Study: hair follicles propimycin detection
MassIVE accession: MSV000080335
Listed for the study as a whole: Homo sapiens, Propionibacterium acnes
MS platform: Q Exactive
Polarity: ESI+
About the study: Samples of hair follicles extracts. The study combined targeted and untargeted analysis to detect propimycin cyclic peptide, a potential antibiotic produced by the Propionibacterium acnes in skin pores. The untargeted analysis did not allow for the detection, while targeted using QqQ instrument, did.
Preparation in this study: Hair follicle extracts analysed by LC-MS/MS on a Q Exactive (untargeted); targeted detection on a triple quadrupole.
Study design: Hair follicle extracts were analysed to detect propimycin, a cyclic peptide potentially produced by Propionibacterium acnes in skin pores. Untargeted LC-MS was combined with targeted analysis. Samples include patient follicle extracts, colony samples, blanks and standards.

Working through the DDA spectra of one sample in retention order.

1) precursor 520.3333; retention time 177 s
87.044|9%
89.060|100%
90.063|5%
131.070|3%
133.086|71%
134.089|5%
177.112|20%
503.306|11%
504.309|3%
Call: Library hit: undecaethylene glycol; C22H46O12; [M+NH4]+; OCCOCCOCCOCCOCCOCCOCCOCCOCCOCCOCCO.
Peak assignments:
- m/z 87.044 C4H7O2+
- m/z 89.060 C4H9O2+
- m/z 131.070 C6H11O3+
- m/z 133.086 C6H13O3+
- m/z 177.112 C8H17O4+
- m/z 503.306 C22H47O12+ loss of NH3

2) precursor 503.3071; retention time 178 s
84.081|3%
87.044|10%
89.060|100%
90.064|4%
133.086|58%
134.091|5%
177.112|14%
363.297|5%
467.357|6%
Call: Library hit: undecaethylene glycol; C22H46O12; [M+H]+; OCCOCCOCCOCCOCCOCCOCCOCCOCCOCCOCCO.
Peak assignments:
- m/z 87.044 C4H7O2+
- m/z 89.060 C4H9O2+
- m/z 133.086 C6H13O3+
- m/z 177.112 C8H17O4+

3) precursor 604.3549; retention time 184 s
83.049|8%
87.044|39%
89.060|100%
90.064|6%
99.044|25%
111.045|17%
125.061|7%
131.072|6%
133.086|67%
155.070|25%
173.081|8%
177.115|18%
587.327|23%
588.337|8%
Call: C26H54NO14+; most likely C26H50O14 as [M+NH4]+. No structure assigned.
Peak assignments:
- m/z 83.049 C5H7O+
- m/z 87.044 C4H7O2+
- m/z 89.060 C4H9O2+
- m/z 99.044 C5H7O2+
- m/z 133.086 C6H13O3+
- m/z 155.070 C8H11O3+
- m/z 173.081 C8H13O4+
- m/z 177.115 C11H15NO+•
- m/z 587.327 C26H51O14+ loss of NH3

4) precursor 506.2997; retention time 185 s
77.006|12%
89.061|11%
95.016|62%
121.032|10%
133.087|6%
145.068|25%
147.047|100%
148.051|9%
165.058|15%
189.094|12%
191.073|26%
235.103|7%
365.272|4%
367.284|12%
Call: Unassigned.

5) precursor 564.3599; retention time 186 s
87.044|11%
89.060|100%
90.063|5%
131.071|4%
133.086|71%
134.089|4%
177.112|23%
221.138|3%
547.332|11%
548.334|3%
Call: Level 2: dodecaethylene glycol | C24H50O13 | [M+NH4]+ | OCCOCCOCCOCCOCCOCCOCCOCCOCCOCCOCCOCCO.
Peak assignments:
- m/z 87.044 C4H7O2+
- m/z 89.060 C4H9O2+
- m/z 131.071 C6H11O3+
- m/z 133.086 C6H13O3+
- m/z 177.112 C8H17O4+
- m/z 221.138 C10H21O5+
- m/z 547.332 C24H51O13+ loss of NH3

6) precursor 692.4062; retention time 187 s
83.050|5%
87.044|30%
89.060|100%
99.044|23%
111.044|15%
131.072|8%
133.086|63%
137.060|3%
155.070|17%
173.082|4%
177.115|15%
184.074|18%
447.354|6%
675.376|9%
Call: C30H62NO16+; most likely C30H58O16 as [M+NH4]+. No structure assigned.
Peak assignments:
- m/z 83.050 C5H7O+
- m/z 87.044 C4H7O2+
- m/z 89.060 C4H9O2+
- m/z 99.044 C5H7O2+
- m/z 111.044 C6H7O2+
- m/z 133.086 C6H13O3+
- m/z 155.070 C8H11O3+
- m/z 177.115 C11H15NO+•
- m/z 184.074 C9H12O4+•
- m/z 675.376 C30H59O16+ loss of NH3

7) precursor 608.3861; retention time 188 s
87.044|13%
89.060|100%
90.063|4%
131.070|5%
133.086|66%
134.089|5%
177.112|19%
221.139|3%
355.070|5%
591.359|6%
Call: Level 3: C26H54O14 | [M+NH4]+ | HO-PEG13-OH or isomer | OCCOCCOCCOCCOCCOCCOCCOCCOCCOCCOCCOCCOCCO.
Peak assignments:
- m/z 87.044 C4H7O2+
- m/z 89.060 C4H9O2+
- m/z 133.086 C6H13O3+
- m/z 177.112 C8H17O4+
- m/z 221.139 C10H21O5+

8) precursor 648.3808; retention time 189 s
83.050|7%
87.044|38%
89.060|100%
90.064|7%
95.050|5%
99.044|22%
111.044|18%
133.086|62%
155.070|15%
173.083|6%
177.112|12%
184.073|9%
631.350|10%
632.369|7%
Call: C28H58NO15+; most likely C28H54O15 as [M+NH4]+. No structure assigned.
Chance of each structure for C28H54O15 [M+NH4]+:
- OCCOCCOCCOCCOCCOCCOC1COC2C(OCCOCCOCCOCCOCCO)COC12 (in silico), p=14%
- something else, p=86%
Peak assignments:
- m/z 83.050 C5H7O+
- m/z 87.044 C4H7O2+
- m/z 89.060 C4H9O2+
- m/z 95.050 C6H7O+
- m/z 99.044 C5H7O2+
- m/z 111.044 C6H7O2+
- m/z 133.086 C6H13O3+
- m/z 155.070 C8H11O3+
- m/z 177.112 C8H17O4+
- m/z 631.350 C28H55O15+ loss of NH3

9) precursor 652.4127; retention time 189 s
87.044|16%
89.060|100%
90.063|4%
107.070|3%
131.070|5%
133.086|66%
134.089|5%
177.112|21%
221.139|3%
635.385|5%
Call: Formula C28H58O15, ion [M+NH4]+. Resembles HO-PEG14-OH (OCCOCCOCCOCCOCCOCCOCCOCCOCCOCCOCCOCCOCCOCCO) but not peak for peak; possibly an isomer.
Peak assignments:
- m/z 87.044 C4H7O2+
- m/z 89.060 C4H9O2+
- m/z 131.070 C6H11O3+
- m/z 133.086 C6H13O3+
- m/z 177.112 C8H17O4+
- m/z 221.139 C10H21O5+

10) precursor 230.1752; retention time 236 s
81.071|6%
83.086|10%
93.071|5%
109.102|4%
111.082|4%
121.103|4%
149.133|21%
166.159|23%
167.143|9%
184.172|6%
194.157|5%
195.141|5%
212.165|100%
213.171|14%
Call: C12H24NO3+; most likely C12H23NO3 as [M+H]+. No structure assigned.
Chance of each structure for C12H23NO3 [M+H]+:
- 12-amino-12-oxododecanoic acid, NC(=O)CCCCCCCCCCC(=O)O (in silico), p=21%
- something else, p=79%
Peak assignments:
- m/z 81.071 C6H9+ loss of C6H15NO3
- m/z 83.086 C6H11+ loss of C6H13NO3
- m/z 149.133 C11H17+ loss of CH7NO3
- m/z 166.159 C11H20N+ loss of CH2O2 + H2O
- m/z 167.143 C11H19O+ loss of CH5NO2
- m/z 212.165 C12H22NO2+ loss of H2O

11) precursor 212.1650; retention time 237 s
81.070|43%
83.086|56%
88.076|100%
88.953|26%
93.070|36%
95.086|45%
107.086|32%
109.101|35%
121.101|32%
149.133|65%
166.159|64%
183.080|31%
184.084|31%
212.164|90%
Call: The ion is C12H22NO2+.
Peak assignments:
- m/z 81.070 C6H9+ loss of C6H13NO2
- m/z 83.086 C6H11+ loss of C6H11NO2
- m/z 88.076 C4H10NO+ loss of C8H12O
- m/z 93.070 C7H9+ loss of C5H13NO2
- m/z 95.086 C7H11+ loss of C5H11NO2
- m/z 107.086 C8H11+ loss of C4H11NO2
- m/z 109.101 C8H13+ loss of C4H9NO2
- m/z 121.101 C9H13+ loss of C3H9NO2
- m/z 149.133 C11H17+ loss of CH5NO2
- m/z 166.159 C11H20N+ loss of CH2O2
- m/z 212.164 precursor

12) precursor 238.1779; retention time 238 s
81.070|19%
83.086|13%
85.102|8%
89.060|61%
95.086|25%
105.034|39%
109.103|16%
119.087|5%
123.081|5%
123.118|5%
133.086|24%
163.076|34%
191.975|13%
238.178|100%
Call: The ion is C12H25NNaO2+. Another ion of the same compound would help confirm this.
Peak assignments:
- m/z 81.070 C6H9+ loss of C6H16NNaO2
- m/z 83.086 C6H11+ loss of C6H14NNaO2
- m/z 85.102 C6H13+ loss of C6H12NNaO2
- m/z 95.086 C7H11+ loss of C5H14NNaO2
- m/z 123.081 C8H11O+ loss of C4H14NNaO
- m/z 238.178 precursor

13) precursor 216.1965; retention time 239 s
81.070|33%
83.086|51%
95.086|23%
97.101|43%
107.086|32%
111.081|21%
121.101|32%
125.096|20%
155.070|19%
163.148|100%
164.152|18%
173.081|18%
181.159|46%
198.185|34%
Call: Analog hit: 3-hydroxylauric acid | CCCCCCCCCC(O)CC(=O)O | [M+H]+ | delta -0.9840 | +HN -O. Likely C12H25NO2, observed as [M+H]+. Probably O replaced by NH (such as acid to amide); the site is not known. Treat the relationship as a lead only.
Peak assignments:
- m/z 81.070 C6H9+ loss of C6H17NO2
- m/z 83.086 C6H11+ loss of C6H15NO2
- m/z 95.086 C7H11+ loss of C5H15NO2
- m/z 97.101 C7H13+ loss of C5H13NO2
- m/z 107.086 C8H11+ loss of C4H15NO2
- m/z 111.081 C7H11O+ loss of C5H15NO
- m/z 121.101 C9H13+ loss of C3H13NO2
- m/z 163.148 C12H19+ loss of 2 H2O + NH3
- m/z 181.159 C12H21O+ loss of H2O + NH3
- m/z 198.185 C12H24NO+ loss of H2O

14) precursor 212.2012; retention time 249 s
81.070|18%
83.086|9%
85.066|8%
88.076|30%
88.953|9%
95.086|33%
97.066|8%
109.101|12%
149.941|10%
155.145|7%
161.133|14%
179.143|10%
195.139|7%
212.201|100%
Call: The ion is C13H26NO+.
Peak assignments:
- m/z 81.070 C6H9+ loss of C7H17NO
- m/z 83.086 C6H11+ loss of C7H15NO
- m/z 85.066 C5H9O+ loss of C8H17N
- m/z 88.076 C4H10NO+ loss of C9H16
- m/z 95.086 C7H11+ loss of C6H15NO
- m/z 97.066 C6H9O+ loss of C7H17N
- m/z 109.101 C8H13+ loss of C5H13NO
- m/z 212.201 precursor

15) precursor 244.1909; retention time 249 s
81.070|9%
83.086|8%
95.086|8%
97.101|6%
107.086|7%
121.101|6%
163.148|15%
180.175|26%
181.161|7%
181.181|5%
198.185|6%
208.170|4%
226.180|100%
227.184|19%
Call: C13H26NO3+; most likely C13H25NO3 as [M+H]+. No structure assigned.
Chance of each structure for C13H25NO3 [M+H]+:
- 13-amino-13-oxotridecanoic acid, NC(=O)CCCCCCCCCCCC(=O)O (in silico), p=21%
- something else, p=79%
Peak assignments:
- m/z 81.070 C6H9+ loss of C7H17NO3
- m/z 83.086 C6H11+ loss of C7H15NO3
- m/z 95.086 C7H11+ loss of C6H15NO3
- m/z 97.101 C7H13+ loss of C6H13NO3
- m/z 107.086 C8H11+ loss of C5H15NO3
- m/z 121.101 C9H13+ loss of C4H13NO3
- m/z 163.148 C12H19+ loss of CH7NO3
- m/z 180.175 C12H22N+ loss of CH2O2 + H2O
- m/z 198.185 C12H24NO+ loss of CH2O2
- m/z 208.170 C13H22NO+ loss of 2 H2O
- m/z 226.180 C13H24NO2+ loss of H2O

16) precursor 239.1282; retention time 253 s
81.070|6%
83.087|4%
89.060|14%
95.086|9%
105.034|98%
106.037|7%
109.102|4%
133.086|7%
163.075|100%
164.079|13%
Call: C13H19O4+; most likely C13H18O4 as [M+H]+. No structure assigned.
Chance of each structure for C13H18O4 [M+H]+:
- 2-[2-(2-methoxyethoxy)ethoxy]-1-phenylethanone, COCCOCCOCC(=O)c1ccccc1, p=14%
- 1-(2-hydroxypropoxy)propan-2-yl benzoate, CC(O)COCC(C)OC(=O)c1ccccc1, p=9%
- something else, p=77%
Peak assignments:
- m/z 81.070 C6H9+ loss of C7H10O4
- m/z 89.060 C4H9O2+ loss of C9H10O2
- m/z 95.086 C7H11+ loss of C6H8O4
- m/z 105.034 C7H5O+ loss of C6H14O3
- m/z 133.086 C6H13O3+ loss of C7H6O
- m/z 163.075 C10H11O2+ loss of C3H8O2

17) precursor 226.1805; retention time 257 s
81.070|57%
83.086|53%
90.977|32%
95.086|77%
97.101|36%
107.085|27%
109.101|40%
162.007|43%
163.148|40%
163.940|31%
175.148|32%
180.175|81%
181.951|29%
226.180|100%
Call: The ion is C13H24NO2+.
Chance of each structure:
- 13-amino-13-oxotridecanoic acid, NC(=O)CCCCCCCCCCCC(=O)O as [M+H-H2O]+ (in silico), p=9%
- azacyclotetradecane-2,14-dione, O=C1CCCCCCCCCCCC(=O)N1 as [M+H]+, p=3%
- 12-(methylamino)-12-oxododecanoic acid, CNC(=O)CCCCCCCCCCC(=O)O as [M+H-H2O]+, p=3%
- something else, p=85%
Peak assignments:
- m/z 81.070 C6H9+ loss of C7H15NO2
- m/z 83.086 C6H11+ loss of C7H13NO2
- m/z 95.086 C7H11+ loss of C6H13NO2
- m/z 97.101 C7H13+ loss of C6H11NO2
- m/z 107.085 C8H11+ loss of C5H13NO2
- m/z 109.101 C8H13+ loss of C5H11NO2
- m/z 163.148 C12H19+ loss of CH5NO2
- m/z 180.175 C12H22N+ loss of CH2O2
- m/z 226.180 precursor

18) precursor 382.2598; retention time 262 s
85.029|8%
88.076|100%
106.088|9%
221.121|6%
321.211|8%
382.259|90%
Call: C21H36NO5+; most likely C21H35NO5 as [M+H]+. No structure assigned.
Peak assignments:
- m/z 85.029 C4H5O2+
- m/z 88.076 C4H10NO+
- m/z 382.259 precursor

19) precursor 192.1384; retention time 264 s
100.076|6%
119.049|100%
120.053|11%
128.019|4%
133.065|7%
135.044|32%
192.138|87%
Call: The ion is C12H18NO+.
Peak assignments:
- m/z 100.076 C5H10NO+ loss of C7H8
- m/z 119.049 C8H7O+ loss of C4H11N
- m/z 133.065 C9H9O+ loss of C3H9N
- m/z 192.138 precursor

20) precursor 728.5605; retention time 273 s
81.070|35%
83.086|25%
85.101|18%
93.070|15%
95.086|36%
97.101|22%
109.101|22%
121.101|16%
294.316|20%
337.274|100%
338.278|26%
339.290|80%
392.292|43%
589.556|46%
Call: The ion is C41H79NO7P+.
Peak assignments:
- m/z 81.070 C6H9+
- m/z 83.086 C6H11+
- m/z 85.101 C6H13+
- m/z 93.070 C7H9+
- m/z 95.086 C7H11+
- m/z 97.101 C7H13+
- m/z 109.101 C8H13+
- m/z 121.101 C9H13+
- m/z 294.316 C20H40N+
- m/z 337.274 C21H37O3+
- m/z 339.290 C21H39O3+
- m/z 589.556 C39H73O3+ loss of C2H6NO4P

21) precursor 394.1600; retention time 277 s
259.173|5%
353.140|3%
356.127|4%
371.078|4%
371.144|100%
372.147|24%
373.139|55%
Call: Unknown.

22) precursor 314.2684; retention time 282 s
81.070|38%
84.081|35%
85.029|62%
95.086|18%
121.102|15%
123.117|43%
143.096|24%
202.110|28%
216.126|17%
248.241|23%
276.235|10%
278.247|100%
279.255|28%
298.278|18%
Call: The ion is C18H36NO3+.
Peak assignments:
- m/z 81.070 C6H9+
- m/z 84.081 C5H10N+
- m/z 85.029 C4H5O2+
- m/z 95.086 C7H11+
- m/z 121.102 C9H13+ loss of C9H23NO3
- m/z 123.117 C9H15+ loss of C9H21NO3
- m/z 278.247 C18H32NO+ loss of 2 H2O

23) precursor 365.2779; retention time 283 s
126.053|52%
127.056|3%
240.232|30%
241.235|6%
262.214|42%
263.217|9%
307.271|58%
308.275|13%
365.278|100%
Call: [M+Na]+ of C19H38N2O3: Lauramidopropyl betaine, CCCCCCCCCCCC(=O)NCCC[N+](C)(C)CC(=O)[O-], or an isomer much like it. Likely class: Carboxylic acids and derivatives.
Chance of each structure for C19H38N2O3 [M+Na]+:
- Lauramidopropyl betaine, CCCCCCCCCCCC(=O)NCCC[N+](C)(C)CC(=O)[O-], p=93%
- something else, p=7%
Peak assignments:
- m/z 126.053 C4H9NNaO2+
- m/z 240.232 C15H30NO+ loss of C4H8NNaO2
- m/z 262.214 C15H29NNaO+ loss of C4H9NO2
- m/z 307.271 C17H36N2NaO+ loss of C2H2O2
- m/z 365.278 precursor

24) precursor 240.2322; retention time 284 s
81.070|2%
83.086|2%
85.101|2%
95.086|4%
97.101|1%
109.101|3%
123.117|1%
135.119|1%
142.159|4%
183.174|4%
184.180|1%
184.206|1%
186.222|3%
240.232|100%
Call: The ion is C15H30NO+.
Peak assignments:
- m/z 81.070 C6H9+ loss of C9H21NO
- m/z 83.086 C6H11+ loss of C9H19NO
- m/z 85.101 C6H13+ loss of C9H17NO
- m/z 95.086 C7H11+ loss of C8H19NO
- m/z 97.101 C7H13+ loss of C8H17NO
- m/z 109.101 C8H13+ loss of C7H17NO
- m/z 123.117 C9H15+ loss of C6H15NO
- m/z 142.159 C9H20N+ loss of C6H10O
- m/z 183.174 C12H23O+ loss of C3H7N
- m/z 184.206 C12H26N+ loss of C3H4O
- m/z 186.222 C12H28N+ loss of C3H2O
- m/z 240.232 precursor

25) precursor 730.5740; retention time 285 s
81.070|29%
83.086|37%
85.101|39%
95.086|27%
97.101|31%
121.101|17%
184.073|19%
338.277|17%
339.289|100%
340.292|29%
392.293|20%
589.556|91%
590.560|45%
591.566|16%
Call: The ion is C41H81NO7P+. Likely class: Glycerophospholipids.
Peak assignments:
- m/z 81.070 C6H9+
- m/z 83.086 C6H11+
- m/z 85.101 C6H13+
- m/z 95.086 C7H11+
- m/z 97.101 C7H13+
- m/z 121.101 C9H13+
- m/z 184.073 C5H15NO4P+
- m/z 339.289 C21H39O3+
- m/z 589.556 C39H73O3+ loss of C2H8NO4P

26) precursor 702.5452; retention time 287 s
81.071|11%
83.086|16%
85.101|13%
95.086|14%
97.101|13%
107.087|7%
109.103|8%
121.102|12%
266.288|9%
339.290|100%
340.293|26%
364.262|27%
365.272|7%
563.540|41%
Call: The ion is C39H77NO7P+.
Peak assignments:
- m/z 81.071 C6H9+
- m/z 83.086 C6H11+
- m/z 85.101 C6H13+
- m/z 95.086 C7H11+
- m/z 97.101 C7H13+
- m/z 107.087 C8H11+
- m/z 121.102 C9H13+
- m/z 339.290 C21H39O3+
- m/z 563.540 C37H71O3+ loss of C2H6NO4P

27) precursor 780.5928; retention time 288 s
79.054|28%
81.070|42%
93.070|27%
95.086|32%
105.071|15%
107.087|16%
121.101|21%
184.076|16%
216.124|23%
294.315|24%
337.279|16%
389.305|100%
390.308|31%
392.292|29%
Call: The ion is C45H83NO7P+.
Peak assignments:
- m/z 79.054 C6H7+
- m/z 81.070 C6H9+
- m/z 93.070 C7H9+
- m/z 95.086 C7H11+
- m/z 107.087 C8H11+
- m/z 121.101 C9H13+
- m/z 184.076 C12H10NO+
- m/z 216.124 C10H18NO4+
- m/z 294.315 C20H40N+
- m/z 337.279 C24H35N+•
- m/z 389.305 C25H41O3+
- m/z 392.292 C20H43NO4P+

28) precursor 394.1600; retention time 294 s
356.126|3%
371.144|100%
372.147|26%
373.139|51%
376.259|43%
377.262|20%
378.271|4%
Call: Not annotated.

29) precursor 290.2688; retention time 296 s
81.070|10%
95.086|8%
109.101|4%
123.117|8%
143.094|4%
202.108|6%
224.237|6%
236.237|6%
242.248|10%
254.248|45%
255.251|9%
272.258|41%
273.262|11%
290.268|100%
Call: The ion is C16H36NO3+.
Peak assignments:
- m/z 81.070 C6H9+
- m/z 95.086 C7H11+ loss of C9H25NO3
- m/z 109.101 C8H13+ loss of C8H23NO3
- m/z 123.117 C9H15+ loss of C7H21NO3
- m/z 224.237 C15H30N+ loss of CH6O3
- m/z 236.237 C16H30N+ loss of 3 H2O
- m/z 242.248 C15H32NO+ loss of CH4O2
- m/z 254.248 C16H32NO+ loss of 2 H2O
- m/z 272.258 C16H34NO2+ loss of H2O
- m/z 290.268 precursor

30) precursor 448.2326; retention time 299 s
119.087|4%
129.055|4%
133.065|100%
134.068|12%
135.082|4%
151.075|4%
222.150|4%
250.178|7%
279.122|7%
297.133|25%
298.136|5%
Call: C24H34NO7+; most likely C24H30O7 as [M+NH4]+. No structure assigned.
Peak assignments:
- m/z 133.065 C9H9O+
- m/z 279.122 C15H19O5+ loss of C9H15NO2
- m/z 297.133 C15H21O6+ loss of C9H13NO

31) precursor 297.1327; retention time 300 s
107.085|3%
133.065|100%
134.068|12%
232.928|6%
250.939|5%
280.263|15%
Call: The ion is C15H21O6+.
Peak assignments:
- m/z 133.065 C9H9O+ loss of C6H12O5

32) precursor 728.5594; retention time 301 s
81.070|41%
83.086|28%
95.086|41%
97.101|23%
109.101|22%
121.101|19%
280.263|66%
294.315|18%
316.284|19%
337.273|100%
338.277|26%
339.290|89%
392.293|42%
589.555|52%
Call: The ion is C41H79NO7P+.
Peak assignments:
- m/z 81.070 C6H9+
- m/z 83.086 C6H11+
- m/z 95.086 C7H11+
- m/z 97.101 C7H13+
- m/z 109.101 C8H13+
- m/z 121.101 C9H13+
- m/z 280.263 C18H34NO+
- m/z 294.315 C20H40N+
- m/z 316.284 C18H38NO3+
- m/z 337.273 C21H37O3+
- m/z 339.290 C21H39O3+
- m/z 589.555 C39H73O3+ loss of C2H6NO4P

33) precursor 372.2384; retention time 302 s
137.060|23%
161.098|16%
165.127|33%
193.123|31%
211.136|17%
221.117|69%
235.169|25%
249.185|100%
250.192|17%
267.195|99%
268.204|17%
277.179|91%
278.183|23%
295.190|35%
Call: C19H34NO6+; most likely C19H30O6 as [M+NH4]+. No structure assigned.
Peak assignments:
- m/z 137.060 C8H9O2+
- m/z 165.127 C11H17O+
- m/z 193.123 C12H17O2+ loss of C7H17NO4
- m/z 235.169 C15H23O2+ loss of C4H11NO4
- m/z 249.185 C16H25O2+ loss of C3H9NO4
- m/z 250.192 C16H26O2+•
- m/z 267.195 C16H27O3+ loss of C3H7NO3
- m/z 277.179 C17H25O3+ loss of C2H9NO3
- m/z 295.190 C17H27O4+ loss of C2H7NO2
